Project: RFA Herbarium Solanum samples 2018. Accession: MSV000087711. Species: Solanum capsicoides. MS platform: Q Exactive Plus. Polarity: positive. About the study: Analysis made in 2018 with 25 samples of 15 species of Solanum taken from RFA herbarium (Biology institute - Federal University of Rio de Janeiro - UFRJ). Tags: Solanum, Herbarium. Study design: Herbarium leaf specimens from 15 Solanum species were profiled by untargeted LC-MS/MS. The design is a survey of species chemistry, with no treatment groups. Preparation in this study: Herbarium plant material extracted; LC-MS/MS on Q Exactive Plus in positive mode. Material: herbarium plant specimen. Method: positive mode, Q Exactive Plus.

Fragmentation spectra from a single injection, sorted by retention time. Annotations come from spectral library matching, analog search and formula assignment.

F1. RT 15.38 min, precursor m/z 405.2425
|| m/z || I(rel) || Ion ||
|| 405.2410 || 100 || C27H33O3+ precursor ||
|| 265.1583 || 88 || C19H21O+ ||
|| 267.1738 || 65 || C19H23O+ ||
|| 123.0806 || 52 || C8H11O+ ||
|| 293.1897 || 44 || C21H25O+ ||
|| 135.0804 || 39 || C9H11O+ ||
|| 387.2307 || 31 || C27H31O2+ (loss of H2O) ||
|| 171.0798 || 29 || C12H11O+ ||
|| 113.0599 || 21 || C6H9O2+ ||
|| 119.0856 || 17 || C9H11+ ||
|| 155.0854 || 15 || C12H11+ ||
|| 121.0649 || 13 || C8H9O+ ||
|| 247.1484 || 11 || C19H19+ ||
|| 111.0443 || 11 || C6H7O2+ ||
|| 109.0651 || 11 || C7H9O+ ||
|| 95.0859 || 10 || C7H11+ ||
|| 133.1014 || 10 || C10H13+ ||
|| 177.0913 || 9 || C11H13O2+ ||
|| 107.0860 || 9 || C8H11+ ||
|| 137.0965 || 9 || C9H13O+ ||
|| 161.0963 || 8 || C11H13O+ ||
|| 249.1633 || 8 || C19H21+ ||
|| 211.1124 || 8 || C15H15O+ ||
|| 333.1861 || 7 ||  ||
|| 263.1430 || 7 || C19H19O+ ||
|| 159.1166 || 7 || C12H15+ ||
|| 121.1009 || 6 ||  ||
|| 225.1270 || 6 || C16H17O+ ||
|| 157.1011 || 6 || C12H13+ ||
|| 173.0957 || 6 || C12H13O+ ||
|| 175.1122 || 5 || C12H15O+ ||
|| 143.0852 || 5 || C11H11+ ||
|| 145.1010 || 5 || C11H13+ ||
|| 147.0798 || 5 || C10H11O+ ||
|| 96.9961 || 5 ||  ||
|| 197.0959 || 5 || C14H13O+ ||
Tentative composition C27H33O3+.

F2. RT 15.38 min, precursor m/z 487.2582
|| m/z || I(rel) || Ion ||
|| 238.1223 || 100 || C16H16NO+ ||
|| 256.1329 || 54 || C16H18NO2+ ||
|| 487.2552 || 30 || C30H35N2O4+ precursor ||
|| 105.0337 || 23 || C7H5O+ ||
|| 204.1383 || 18 || C13H18NO+ ||
|| 232.1325 || 10 || C14H18NO2+ ||
|| 117.0702 || 8 || C9H9+ ||
|| 134.0964 || 7 || C9H12N+ ||
|| 218.1534 || 6 ||  ||
|| 83.0609 || 4 ||  ||
|| 469.3253 || 3 ||  ||
|| 446.2381 || 2 ||  ||
|| 122.0603 || 2 || C7H8NO+ ||
|| 91.0546 || 2 || C7H7+ ||
|| 236.1640 || 2 ||  ||
|| 331.2232 || 2 ||  ||
|| 241.2956 || 1 ||  ||
|| 338.1767 || 1 ||  ||
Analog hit: Hypothallin | CC(C)CC(NC(=O)c1ccccc1)C(=O)OCC(Cc1ccccc1)NC(=O)c1ccccc1 | [M+H]+ | delta +14.0157 | +CH2. (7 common, 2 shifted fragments) Formula C30H34N2O4, [M+H]+. Treat the relationship as a lead only.

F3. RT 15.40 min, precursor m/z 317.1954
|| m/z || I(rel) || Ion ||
|| 155.0701 || 100 || C8H11O3+ ||
|| 317.1953 || 72 || C16H29O6+ precursor ||
|| 261.1329 || 20 || C12H21O6+ (loss of C4H8) ||
|| 173.0807 || 10 || C8H13O4+ ||
|| 89.0601 || 5 || C4H9O2+ ||
|| 111.0442 || 3 ||  ||
|| 55.0548 || 3 ||  ||
|| 217.1067 || 2 ||  ||
|| 83.0860 || 2 ||  ||
|| 127.0752 || 2 ||  ||
|| 101.0963 || 2 ||  ||
|| 57.0705 || 2 ||  ||
|| 145.1223 || 2 ||  ||
|| 83.0495 || 2 ||  ||
|| 273.1691 || 2 ||  ||
|| 129.0545 || 1 ||  ||
|| 67.9410 || 1 ||  ||
Tentative composition C16H29O6+.

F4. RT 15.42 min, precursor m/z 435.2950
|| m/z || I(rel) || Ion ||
|| 163.1327 || 100 || C8H19O3+ (piece *OCCOCCOCCCC) ||
|| 145.1222 || 86 || C8H17O2+ (piece *CCOCCOCCCC) ||
|| 89.0601 || 76 || C4H9O2+ ||
|| 155.0701 || 74 || C8H11O3+ ||
|| 317.1956 || 57 || C16H29O6+ (piece *CCOC(=O)CCCCC(=O)OCCOCCOCCCC) ||
|| 217.1066 || 37 || C10H17O5+ ||
|| 255.1586 || 32 ||  ||
|| 107.0705 || 18 || C4H11O3+ ||
|| 157.0855 || 18 || C8H13O3+ ||
|| 101.0964 || 15 || C6H13O+ (piece *CCOCCCC) ||
|| 173.0810 || 14 || C8H13O4+ ||
|| 273.1691 || 14 || C14H25O5+ (piece *C(=O)CCCCC(=O)OCCOCCOCCCC) ||
|| 57.0705 || 11 || C4H9+ (piece *CCCC) ||
|| 111.0439 || 10 || C6H7O2+ ||
|| 261.1335 || 7 || C12H21O6+ ||
|| 73.0654 || 6 || C4H9O+ (piece *OCCCC) ||
|| 55.0549 || 4 || C4H7+ ||
|| 435.2915 || 3 || C22H43O8+ precursor ||
|| 129.0550 || 3 ||  ||
|| 199.0958 || 2 || C10H15O4+ ||
|| 153.0905 || 2 ||  ||
|| 83.0858 || 2 ||  ||
|| 291.1811 || 2 ||  ||
|| 407.9972 || 2 ||  ||
|| 142.1227 || 2 ||  ||
Bis[2-(2-butoxyethoxy)ethyl] hexandioate, C22H42O8, [M+H]+, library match (level 2). SMILES C(COCCOC(=O)CCCCC(=O)OCCOCCOCCCC)OCCCC Isomers are not excluded.

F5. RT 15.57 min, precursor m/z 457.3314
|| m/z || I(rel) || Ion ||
|| 457.3300 || 100 || C29H45O4+ precursor ||
|| 439.3207 || 43 || C29H43O3+ (loss of H2O) ||
|| 267.1744 || 25 || C19H23O+ ||
|| 261.1846 || 13 || C17H25O2+ ||
|| 287.1640 || 9 || C18H23O3+ ||
|| 421.3083 || 9 ||  ||
|| 95.0857 || 8 || C7H11+ ||
|| 355.2237 || 7 ||  ||
|| 123.1168 || 7 || C9H15+ ||
|| 81.0701 || 7 || C6H9+ ||
|| 97.1012 || 7 || C7H13+ ||
|| 69.0703 || 6 || C5H9+ ||
|| 215.1427 || 6 || C15H19O+ ||
|| 107.0857 || 6 || C8H11+ ||
|| 343.2262 || 6 || C22H31O3+ ||
|| 285.1850 || 5 || C19H25O2+ ||
|| 109.1013 || 5 || C8H13+ ||
|| 83.0855 || 4 || C6H11+ ||
|| 161.1321 || 4 || C12H17+ ||
|| 315.1960 || 4 || C20H27O3+ ||
|| 133.1009 || 4 || C10H13+ ||
|| 421.0345 || 4 ||  ||
|| 187.1479 || 4 || C14H19+ ||
|| 151.1481 || 4 || C11H19+ ||
|| 297.1863 || 3 ||  ||
|| 233.1525 || 3 ||  ||
|| 121.1014 || 3 ||  ||
|| 135.0803 || 3 || C9H11O+ ||
|| 247.1684 || 3 || C16H23O2+ ||
|| 135.1165 || 3 || C10H15+ ||
|| 149.1330 || 3 || C11H17+ ||
|| 173.0955 || 3 || C12H13O+ ||
|| 327.2333 || 3 ||  ||
|| 369.2409 || 3 ||  ||
|| 57.0706 || 3 || C4H9+ ||
|| 259.1686 || 3 || C17H23O2+ ||
The ion is C29H45O4+.

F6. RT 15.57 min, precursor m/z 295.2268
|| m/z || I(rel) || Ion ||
|| 179.1428 || 100 || C12H19O+ ||
|| 277.2159 || 78 || C18H29O2+ (loss of H2O) ||
|| 135.1167 || 30 || C10H15+ ||
|| 99.0807 || 27 || C6H11O+ ||
|| 121.1012 || 23 ||  ||
|| 71.0861 || 23 || C5H11+ ||
|| 81.0703 || 16 || C6H9+ ||
|| 93.0701 || 14 || C7H9+ ||
|| 107.0858 || 14 || C8H11+ ||
|| 278.1120 || 13 ||  ||
|| 95.0859 || 13 || C7H11+ ||
|| 149.1323 || 10 || C11H17+ ||
|| 171.0800 || 8 ||  ||
|| 161.1325 || 8 || C12H17+ ||
|| 151.1116 || 6 || C10H15O+ ||
|| 67.0548 || 6 || C5H7+ ||
|| 79.0546 || 6 || C6H7+ ||
|| 235.1689 || 5 || C15H23O2+ (loss of C3H8O) ||
|| 259.2058 || 5 || C18H27O+ (loss of 2 H2O) ||
|| 91.0547 || 5 || C7H7+ ||
|| 109.1013 || 5 || C8H13+ ||
|| 119.0858 || 4 || C9H11+ ||
|| 105.0700 || 4 || C8H9+ ||
|| 133.1013 || 4 || C10H13+ ||
|| 83.0860 || 4 || C6H11+ ||
|| 177.1272 || 4 ||  ||
|| 221.1530 || 4 ||  ||
|| 97.0650 || 3 ||  ||
|| 69.0704 || 3 ||  ||
|| 137.0963 || 3 ||  ||
|| 195.1366 || 3 ||  ||
|| 147.1168 || 3 ||  ||
|| 163.1117 || 3 ||  ||
|| 107.0498 || 3 ||  ||
|| 137.1327 || 2 ||  ||
|| 141.0911 || 2 ||  ||
Ion C18H31O3+, likely [M+H]+ of C18H30O3; structure open.

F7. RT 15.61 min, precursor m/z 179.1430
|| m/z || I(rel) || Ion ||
|| 179.1428 || 100 || C12H19O+ precursor ||
|| 81.0703 || 29 || C6H9+ (loss of C6H10O) ||
|| 95.0859 || 27 || C7H11+ (loss of C5H8O) ||
|| 161.1323 || 22 || C12H17+ (loss of H2O) ||
|| 67.0548 || 21 || C5H7+ ||
|| 79.0547 || 17 || C6H7+ ||
|| 119.0856 || 16 || C9H11+ (loss of C3H8O) ||
|| 133.1012 || 15 || C10H13+ (loss of C2H6O) ||
|| 97.0651 || 14 || C6H9O+ (loss of C6H10) ||
|| 91.0546 || 13 || C7H7+ (loss of C5H12O) ||
|| 93.0702 || 13 || C7H9+ (loss of C5H10O) ||
|| 83.0496 || 10 || C5H7O+ (loss of C7H12) ||
|| 83.0860 || 9 || C6H11+ (loss of C6H8O) ||
|| 105.0701 || 9 || C8H9+ (loss of C4H10O) ||
|| 113.0963 || 8 || C7H13O+ (loss of C5H6) ||
|| 135.1167 || 5 || C10H15+ (loss of C2H4O) ||
|| 109.1014 || 5 || C8H13+ (loss of C4H6O) ||
|| 111.0806 || 5 || C7H11O+ (loss of C5H8) ||
|| 121.1012 || 5 ||  ||
|| 69.0705 || 4 || C5H9+ ||
|| 107.0855 || 4 || C8H11+ (loss of C4H8O) ||
|| 155.9746 || 4 ||  ||
|| 81.0340 || 4 || C5H5O+ (loss of C7H14) ||
|| 55.0549 || 3 || C4H7+ ||
|| 109.0649 || 3 || C7H9O+ (loss of C5H10) ||
|| 95.0495 || 3 || C6H7O+ (loss of C6H12) ||
|| 97.1014 || 3 || C7H13+ (loss of C5H6O) ||
|| 99.0808 || 3 || C6H11O+ (loss of C6H8) ||
|| 123.0805 || 2 || C8H11O+ (loss of C4H8) ||
|| 85.0652 || 2 || C5H9O+ (loss of C7H10) ||
|| 137.0960 || 1 ||  ||
|| 57.0340 || 1 ||  ||
|| 55.0184 || 1 ||  ||
|| 140.9511 || 1 ||  ||
|| 159.1167 || 1 ||  ||
|| 71.0496 || 1 ||  ||
The ion is C12H19O+.

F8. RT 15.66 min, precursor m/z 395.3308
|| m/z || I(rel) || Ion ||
|| 395.3313 || 100 || C28H43O+ precursor ||
|| 111.0806 || 26 || C7H11O+ ||
|| 377.3201 || 22 || C28H41+ (loss of H2O) ||
|| 255.2101 || 14 || C19H27+ ||
|| 285.2573 || 12 || C21H33+ ||
|| 123.1166 || 11 || C9H15+ ||
|| 83.0860 || 11 || C6H11+ ||
|| 109.1013 || 11 || C8H13+ ||
|| 161.1322 || 10 || C12H17+ ||
|| 147.1167 || 9 || C11H15+ ||
|| 95.0856 || 8 || C7H11+ ||
|| 313.2520 || 8 || C22H33O+ (loss of C6H10) ||
|| 121.1013 || 8 ||  ||
|| 135.1167 || 8 || C10H15+ ||
|| 133.1013 || 7 || C10H13+ ||
|| 267.1738 || 7 || C19H23O+ ||
|| 149.1325 || 7 || C11H17+ ||
|| 159.1167 || 7 || C12H15+ ||
|| 151.1117 || 6 || C10H15O+ ||
|| 137.1325 || 6 || C10H17+ ||
|| 81.0702 || 6 || C6H9+ ||
|| 107.0859 || 5 || C8H11+ ||
|| 163.1477 || 5 || C12H19+ ||
|| 295.2421 || 5 || C22H31+ ||
|| 175.1482 || 5 || C13H19+ ||
|| 257.2257 || 5 || C19H29+ ||
|| 271.2050 || 5 || C19H27O+ ||
|| 93.0701 || 4 || C7H9+ ||
|| 145.1007 || 4 || C11H13+ ||
|| 173.1329 || 4 || C13H17+ ||
|| 253.1947 || 4 || C19H25+ ||
|| 119.0856 || 4 || C9H11+ ||
|| 203.1791 || 4 || C15H23+ ||
|| 185.1328 || 3 || C14H17+ ||
|| 177.1638 || 3 || C13H21+ ||
|| 68.0274 || 3 ||  ||
The ion is C28H43O+. Likely class: Steroids and steroid derivatives.

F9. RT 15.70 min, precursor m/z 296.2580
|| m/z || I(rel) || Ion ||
|| 296.2595 || 100 || C18H34NO2+ precursor ||
|| 233.2262 || 67 || C17H29+ (loss of CH5NO2) ||
|| 278.2193 || 62 ||  ||
|| 279.2314 || 58 || C18H31O2+ (loss of NH3) ||
|| 261.2210 || 34 || C18H29O+ (loss of H2O + NH3) ||
|| 121.1013 || 33 ||  ||
|| 135.1167 || 31 || C10H15+ ||
|| 95.0859 || 24 || C7H11+ ||
|| 83.0860 || 23 || C6H11+ ||
|| 167.1427 || 21 || C11H19O+ ||
|| 243.2106 || 19 || C18H27+ (loss of 2 H2O + NH3) ||
|| 81.0703 || 19 || C6H9+ ||
|| 149.1325 || 19 || C11H17+ ||
|| 99.0808 || 18 || C6H11O+ ||
|| 71.0861 || 18 || C5H11+ ||
|| 107.0858 || 17 || C8H11+ ||
|| 69.0705 || 17 || C5H9+ ||
|| 109.1012 || 16 || C8H13+ ||
|| 137.1325 || 14 || C10H17+ ||
|| 93.0702 || 13 || C7H9+ ||
|| 180.1462 || 12 ||  ||
|| 100.0840 || 10 ||  ||
|| 67.0547 || 10 || C5H7+ ||
|| 57.0706 || 9 || C4H9+ ||
|| 151.1480 || 9 || C11H19+ ||
|| 127.1116 || 9 || C8H15O+ ||
|| 97.1016 || 8 || C7H13+ ||
|| 123.1171 || 8 || C9H15+ ||
|| 156.1016 || 8 || C8H14NO2+ ||
|| 242.1978 || 7 ||  ||
|| 72.0895 || 7 ||  ||
|| 162.1359 || 7 ||  ||
|| 161.1322 || 7 || C12H17+ ||
|| 139.0751 || 7 || C8H11O2+ ||
|| 169.1218 || 7 || C10H17O2+ ||
|| 179.1427 || 7 || C12H19O+ ||
The ion is C18H34NO2+.

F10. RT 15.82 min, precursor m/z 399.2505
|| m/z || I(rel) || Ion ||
|| 299.1613 || 100 || C12H28O6P+ ||
|| 199.0727 || 84 || C6H16O5P+ ||
|| 399.2496 || 66 || C18H40O7P+ precursor ||
|| 101.0963 || 46 || C6H13O+ ||
|| 57.0705 || 43 || C4H9+ ||
|| 83.0859 || 22 || C6H11+ ||
|| 55.0549 || 12 || C4H7+ ||
|| 143.0099 || 9 || C2H8O5P+ ||
|| 98.9844 || 6 || H4O4P+ ||
|| 124.9998 || 3 || C2H6O4P+ ||
|| 59.0496 || 3 || C3H7O+ ||
|| 243.0986 || 3 || C8H20O6P+ ||
|| 225.0880 || 2 || C8H18O5P+ ||
|| 149.1306 || 1 ||  ||
|| 142.1228 || 1 ||  ||
|| 95.0855 || 1 ||  ||
|| 161.0150 || 1 ||  ||
|| 76.9945 || 1 ||  ||
|| 123.1518 || 1 ||  ||
Neutral formula C18H39O7P ([M+H]+); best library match Tri(butoxyethyl)phosphate, SMILES CCCCOCCOP(=O)(OCCOCCCC)OCCOCCCC. Class: Organic phosphoric acids and derivatives.

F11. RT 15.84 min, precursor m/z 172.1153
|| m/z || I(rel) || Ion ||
|| 57.0706 || 100 || C4H9+ ||
|| 116.0530 || 54 || C5H10NS+ (loss of C4H8) ||
|| 59.9909 || 33 || CH2NS+ ||
|| 172.1147 || 5 || C9H18NS+ precursor ||
|| 148.9769 || 4 ||  ||
|| 130.9667 || 1 ||  ||
Ion C9H18NS+, likely [M+H]+ of C9H17NS; structure open.
Ranked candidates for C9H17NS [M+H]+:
- 1-isothiocyanato-2,4,4-trimethylpentane, CC(CN=C=S)CC(C)(C)C (14%)
- CC(C)CCCCCN=C=S (in silico) (7%)
- 1-isothiocyanatooctane, CCCCCCCCN=C=S (5%)
- something else (74%)

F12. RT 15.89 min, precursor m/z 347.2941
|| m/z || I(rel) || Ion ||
|| 347.2936 || 100 || C23H39O2+ precursor ||
|| 329.2833 || 89 || C23H37O+ (loss of H2O) ||
|| 127.1117 || 50 || C8H15O+ ||
|| 135.1166 || 50 || C10H15+ ||
|| 121.1013 || 45 ||  ||
|| 109.1014 || 43 || C8H13+ ||
|| 153.1272 || 40 || C10H17O+ ||
|| 95.0859 || 39 || C7H11+ ||
|| 163.1481 || 34 || C12H19+ ||
|| 189.1639 || 34 || C14H21+ ||
|| 243.2102 || 32 || C18H27+ ||
|| 161.1321 || 30 || C12H17+ ||
|| 133.1009 || 30 || C10H13+ ||
|| 81.0703 || 29 || C6H9+ ||
|| 107.0860 || 27 || C8H11+ ||
|| 311.2722 || 27 ||  ||
|| 147.1166 || 27 || C11H15+ ||
|| 149.1326 || 25 || C11H17+ ||
|| 261.2206 || 23 || C18H29O+ (loss of C5H10O) ||
|| 93.0703 || 22 || C7H9+ ||
|| 71.0497 || 21 || C4H7O+ ||
|| 123.1168 || 19 || C9H15+ ||
|| 203.1795 || 19 || C15H23+ ||
|| 119.0858 || 15 || C9H11+ ||
|| 139.1118 || 15 || C9H15O+ ||
|| 175.1480 || 14 || C13H19+ ||
|| 113.0963 || 13 || C7H13O+ ||
|| 173.1323 || 12 || C13H17+ ||
|| 159.1165 || 11 || C12H15+ ||
|| 201.1640 || 11 || C15H21+ ||
|| 99.0809 || 11 || C6H11O+ ||
|| 329.2475 || 10 ||  ||
|| 207.1748 || 10 || C14H23O+ ||
|| 187.1478 || 9 || C14H19+ ||
|| 179.1432 || 9 || C12H19O+ ||
|| 167.1433 || 9 || C11H19O+ ||
The ion is C23H39O2+.

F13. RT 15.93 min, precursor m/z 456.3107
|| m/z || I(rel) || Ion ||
|| 439.2837 || 100 || C28H39O4+ (loss of NH3) ||
|| 421.2739 || 23 || C28H37O3+ (loss of H2O + NH3) ||
|| 263.1422 || 15 ||  ||
|| 403.2624 || 13 || C28H35O2+ (loss of 2 H2O + NH3) ||
|| 267.1748 || 8 || C19H23O+ ||
|| 265.1578 || 7 || C19H21O+ ||
|| 385.2490 || 5 ||  ||
|| 109.1010 || 5 || C8H13+ ||
|| 377.2457 || 5 ||  ||
|| 225.1264 || 4 || C16H17O+ ||
|| 171.0807 || 4 || C12H11O+ ||
|| 155.1058 || 4 ||  ||
|| 281.1540 || 4 ||  ||
|| 95.0857 || 4 ||  ||
|| 109.0649 || 3 ||  ||
|| 283.1693 || 3 ||  ||
|| 293.1888 || 3 ||  ||
|| 221.0964 || 3 ||  ||
|| 111.0441 || 3 ||  ||
|| 223.1093 || 3 ||  ||
|| 211.1114 || 3 ||  ||
|| 375.2663 || 3 ||  ||
|| 456.3158 || 3 || C28H42NO4+ precursor ||
|| 197.0955 || 3 ||  ||
|| 181.1016 || 3 ||  ||
|| 249.1260 || 2 ||  ||
|| 291.1740 || 2 ||  ||
|| 137.0956 || 2 ||  ||
|| 295.2062 || 2 ||  ||
|| 305.1414 || 2 ||  ||
|| 245.1319 || 2 ||  ||
The ion is C28H42NO4+.

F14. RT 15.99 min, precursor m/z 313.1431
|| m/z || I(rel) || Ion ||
|| 91.0546 || 100 || C7H7+ ||
|| 149.0231 || 43 || C8H5O3+ ||
|| 67.9404 || 10 ||  ||
|| 296.0689 || 6 ||  ||
|| 295.2061 || 6 ||  ||
|| 205.0860 || 5 || C12H13O3+ ||
|| 67.9444 || 5 ||  ||
|| 253.1929 || 5 ||  ||
|| 213.0724 || 4 ||  ||
|| 295.2380 || 3 ||  ||
|| 55.9001 || 3 ||  ||
|| 192.1759 || 3 ||  ||
|| 262.8860 || 3 ||  ||
|| 145.1010 || 3 ||  ||
|| 95.0858 || 3 ||  ||
|| 69.0704 || 3 ||  ||
[M+H]+ of C19H20O4: Benzyl butyl phthalate, CCCCOC(=O)c1ccccc1C(=O)OCc1ccccc1, or an isomer much like it. Likely class: Benzene and substituted derivatives.
Ranked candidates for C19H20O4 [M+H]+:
- Benzyl butyl phthalate, CCCCOC(=O)c1ccccc1C(=O)OCc1ccccc1 (91%)
- something else (9%)

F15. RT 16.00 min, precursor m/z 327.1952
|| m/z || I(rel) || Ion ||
|| 267.1738 || 100 || C19H23O+ (loss of C2H4O2) ||
|| 327.1952 || 46 || C21H27O3+ precursor ||
|| 295.1687 || 30 || C20H23O2+ (loss of CH4O) ||
|| 225.1272 || 22 || C16H17O+ ||
|| 89.0601 || 17 ||  ||
|| 133.0858 || 12 ||  ||
|| 213.1274 || 6 || C15H17O+ ||
|| 137.0597 || 5 || C8H9O2+ ||
|| 203.1791 || 4 || C15H23+ ||
|| 177.1120 || 4 ||  ||
|| 123.0439 || 4 || C7H7O2+ ||
|| 109.0648 || 4 ||  ||
|| 187.1481 || 4 ||  ||
|| 160.0248 || 3 ||  ||
|| 149.1319 || 2 ||  ||
|| 310.0841 || 2 ||  ||
|| 309.2212 || 2 ||  ||
|| 121.1011 || 2 ||  ||
|| 253.1219 || 2 ||  ||
|| 269.2260 || 2 ||  ||
|| 127.0754 || 2 ||  ||
|| 309.2565 || 2 ||  ||
|| 135.1166 || 2 ||  ||
|| 95.0493 || 2 ||  ||
|| 239.1439 || 2 ||  ||
|| 109.1013 || 2 ||  ||
|| 95.0861 || 2 ||  ||
|| 107.0853 || 2 ||  ||
|| 121.0647 || 2 ||  ||
|| 161.1329 || 2 ||  ||
|| 163.1476 || 2 ||  ||
|| 165.0907 || 2 ||  ||
|| 191.1792 || 2 ||  ||
|| 201.1630 || 1 ||  ||
|| 173.1321 || 1 ||  ||
|| 197.0971 || 1 ||  ||
The ion is C21H27O3+.
Ranked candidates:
- COC(=O)C1(C)CCCC2(C)C1=CC(=O)c1cc(C(C)C)ccc12 as [M+H]+ (44%)
- COC(=O)C1(C)CCCC2(C)c3ccc(C(C)C)cc3C(=O)C(O)C12 as [M+H-H2O]+ (6%)
- something else (50%)

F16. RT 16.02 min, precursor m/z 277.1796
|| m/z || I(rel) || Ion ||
|| 137.0596 || 100 || C8H9O2+ ||
|| 277.1797 || 32 || C17H25O3+ precursor ||
|| 111.0442 || 16 || C6H7O2+ ||
|| 231.1739 || 14 || C16H23O+ (loss of CH2O2) ||
|| 249.1846 || 13 || C16H25O2+ (loss of CO) ||
|| 135.1167 || 9 || C10H15+ ||
|| 203.1792 || 8 || C15H23+ (loss of C2H2O3) ||
|| 81.0703 || 6 || C6H9+ ||
|| 121.1012 || 6 ||  ||
|| 161.0957 || 5 || C11H13O+ ||
|| 147.1167 || 5 || C11H15+ ||
|| 95.0858 || 4 || C7H11+ ||
|| 149.0959 || 4 || C10H13O+ ||
|| 175.1116 || 4 ||  ||
|| 125.0597 || 4 ||  ||
|| 213.1637 || 4 ||  ||
|| 221.1893 || 3 ||  ||
|| 93.0701 || 3 ||  ||
|| 179.1069 || 3 ||  ||
|| 107.0856 || 3 ||  ||
|| 69.0706 || 3 ||  ||
|| 133.1012 || 3 ||  ||
|| 67.0547 || 3 ||  ||
|| 163.1114 || 3 ||  ||
|| 165.0907 || 3 ||  ||
|| 151.0749 || 2 ||  ||
|| 149.1326 || 2 ||  ||
|| 109.1012 || 2 ||  ||
|| 241.1592 || 2 ||  ||
|| 137.1324 || 2 ||  ||
|| 123.1173 || 2 ||  ||
|| 161.1324 || 2 ||  ||
|| 119.0856 || 2 ||  ||
|| 260.1590 || 2 ||  ||
|| 193.1218 || 2 ||  ||
|| 175.1482 || 2 ||  ||
The ion is C17H25O3+.

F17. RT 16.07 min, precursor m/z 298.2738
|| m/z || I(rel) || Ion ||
|| 298.2734 || 100 || C18H36NO2+ precursor ||
|| 97.1014 || 27 || C7H13+ ||
|| 141.1272 || 27 || C9H17O+ ||
|| 263.2364 || 26 || C18H31O+ (loss of H2O + NH3) ||
|| 83.0860 || 26 || C6H11+ ||
|| 245.2259 || 18 || C18H29+ (loss of 2 H2O + NH3) ||
|| 111.1168 || 18 || C8H15+ ||
|| 69.0704 || 18 || C5H9+ ||
|| 95.0858 || 15 || C7H11+ ||
|| 81.0702 || 14 || C6H9+ ||
|| 57.0706 || 13 || C4H9+ ||
|| 281.2474 || 13 || C18H33O2+ (loss of NH3) ||
|| 71.0860 || 12 || C5H11+ ||
|| 109.1013 || 11 || C8H13+ ||
|| 123.1175 || 10 || C9H15+ ||
|| 280.2635 || 10 || C18H34NO+ (loss of H2O) ||
|| 253.2525 || 10 || C17H33O+ (loss of CH3NO) ||
|| 67.0548 || 8 || C5H7+ ||
|| 107.0856 || 8 || C8H11+ ||
|| 125.1327 || 7 || C9H17+ ||
|| 133.1010 || 6 || C10H13+ ||
|| 121.1009 || 5 ||  ||
|| 67.9727 || 5 ||  ||
|| 165.1269 || 5 ||  ||
|| 161.1321 || 5 || C12H17+ ||
|| 55.0549 || 5 || C4H7+ ||
|| 135.1167 || 5 || C10H15+ ||
|| 137.1322 || 4 || C10H17+ ||
|| 147.1167 || 4 || C11H15+ ||
|| 149.1325 || 4 || C11H17+ ||
|| 137.0953 || 4 || C9H13O+ ||
|| 127.1114 || 4 || C8H15O+ ||
|| 163.1482 || 4 || C12H19+ ||
|| 179.1431 || 4 ||  ||
|| 151.1118 || 4 || C10H15O+ ||
|| 179.1799 || 4 || C13H23+ ||
The ion is C18H36NO2+.

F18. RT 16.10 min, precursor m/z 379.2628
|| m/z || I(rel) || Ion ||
|| 379.2626 || 100 || C26H35O2+ precursor ||
|| 361.2517 || 51 || C26H33O+ (loss of H2O) ||
|| 267.1736 || 33 || C19H23O+ ||
|| 171.0800 || 20 || C12H11O+ ||
|| 135.0804 || 18 || C9H11O+ ||
|| 251.1425 || 13 || C18H19O+ ||
|| 109.1014 || 13 || C8H13+ ||
|| 199.1118 || 11 || C14H15O+ ||
|| 197.0961 || 11 || C14H13O+ ||
|| 155.0850 || 11 || C12H11+ ||
|| 95.0858 || 10 || C7H11+ ||
|| 223.1119 || 8 || C16H15O+ ||
|| 265.1578 || 8 || C19H21O+ ||
|| 225.1269 || 7 || C16H17O+ ||
|| 343.2425 || 6 || C26H31+ (loss of 2 H2O) ||
|| 181.1005 || 6 || C14H13+ ||
|| 211.1123 || 6 || C15H15O+ ||
|| 99.0809 || 6 || C6H11O+ ||
|| 81.0703 || 6 || C6H9+ ||
|| 121.1013 || 5 ||  ||
|| 291.1739 || 5 || C21H23O+ (loss of C5H12O) ||
|| 253.1587 || 5 || C18H21O+ ||
|| 173.0963 || 5 || C12H13O+ ||
|| 147.0801 || 5 || C10H11O+ ||
|| 207.1166 || 4 || C16H15+ ||
|| 249.1646 || 4 || C19H21+ ||
|| 85.0650 || 4 || C5H9O+ ||
|| 305.1897 || 4 || C22H25O+ (loss of C4H10O) ||
|| 107.0859 || 4 || C8H11+ ||
|| 187.1484 || 4 || C14H19+ ||
|| 295.2061 || 4 || C21H27O+ (loss of C5H8O) ||
|| 205.1017 || 4 || C16H13+ ||
|| 321.2208 || 4 || C23H29O+ (loss of C3H6O) ||
|| 239.1423 || 3 || C17H19O+ ||
|| 161.1323 || 3 || C12H17+ ||
|| 247.1476 || 3 || C19H19+ ||
The ion is C26H35O2+.
